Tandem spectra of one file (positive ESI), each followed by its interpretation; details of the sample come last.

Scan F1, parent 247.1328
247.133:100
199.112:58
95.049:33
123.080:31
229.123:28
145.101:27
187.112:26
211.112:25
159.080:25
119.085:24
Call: Level 3: related to the [M+H-2H2O]+ ion of Dihydroartemisinin, CC1CCC2C(C)C(O)OC3OC4(C)CCC1C32OO4, with -H2 (-2.0157 Da). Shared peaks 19, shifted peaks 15. Ion formula C15H19O3+. The link is tentative. Retention time: 2.8 min.
Annotated peaks: 95.049 C6H7O+ (C9H12O2 lost) | 119.085 C9H11+ (C6H8O3 lost) | 123.080 C8H11O+ (C7H8O2 lost) | 145.101 C11H13+ (C4H6O3 lost) | 159.080 C11H11O+ (C4H8O2 lost) | 187.112 C13H15O+ (C2H4O2 lost) | 211.112 C15H15O+ (2 H2O lost) | 229.123 C15H17O2+ (H2O lost) | 247.133 C15H19O3+ (precursor)

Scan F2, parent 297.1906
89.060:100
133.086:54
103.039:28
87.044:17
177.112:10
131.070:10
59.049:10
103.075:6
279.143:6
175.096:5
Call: Likely formula C13H28O7 ([M+H]+, ion C13H29O7+). Class: Organooxygen compounds. Retention time: 2.4 min.
Candidates for C13H28O7 [M+H]+, with the chance of each: hexaethylene glycol monomethyl ether, COCCOCCOCCOCCOCCOCCO 0.19 | CC(CO)OCCOCCOCCOCCOCCO (in silico) 0.11 | OCCCOCCOCCOCCOCCOCCO 0.10 | CC(O)COCCOCCOCCOCCOCCO 0.09 | other 0.51
Annotated peaks: 59.049 C3H7O+ | 87.044 C4H7O2+ | 89.060 C4H9O2+ | 103.039 C4H7O3+ (C9H22O4 lost) | 103.075 C5H11O2+ (C8H18O5 lost) | 131.070 C6H11O3+ (C7H18O4 lost) | 133.086 C6H13O3+ (C7H16O4 lost) | 177.112 C8H17O4+ (C5H12O3 lost)

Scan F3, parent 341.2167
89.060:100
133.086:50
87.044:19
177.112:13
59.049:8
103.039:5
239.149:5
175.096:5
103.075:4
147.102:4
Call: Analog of Hexaethylene glycol (OCCOCCOCCOCCOCCOCCO); mass difference +58.0419, +C3H6O. (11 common, 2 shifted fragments) Ion C15H33O8+, neutral C15H32O8. The formula is firmer than the structure. Retention time: 2.7 min.
Annotated peaks: 59.049 C3H7O+ | 87.044 C4H7O2+ | 89.060 C4H9O2+ | 103.075 C5H11O2+ | 133.086 C6H13O3+ | 147.102 C7H15O3+ (C8H18O5 lost) | 175.096 C8H15O4+ (C7H18O4 lost) | 177.112 C8H17O4+ (C7H16O4 lost)

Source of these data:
Source given for the study: built environment
Acquired on: Q Exactive
Run details: extract: 50% ethanol; setting: research building; surface location: 2nd floor west lounge; method: C18 positive ESI Q Exactive Plus; material: whiteboard surface swab
Dataset: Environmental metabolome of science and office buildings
Tags: built environment
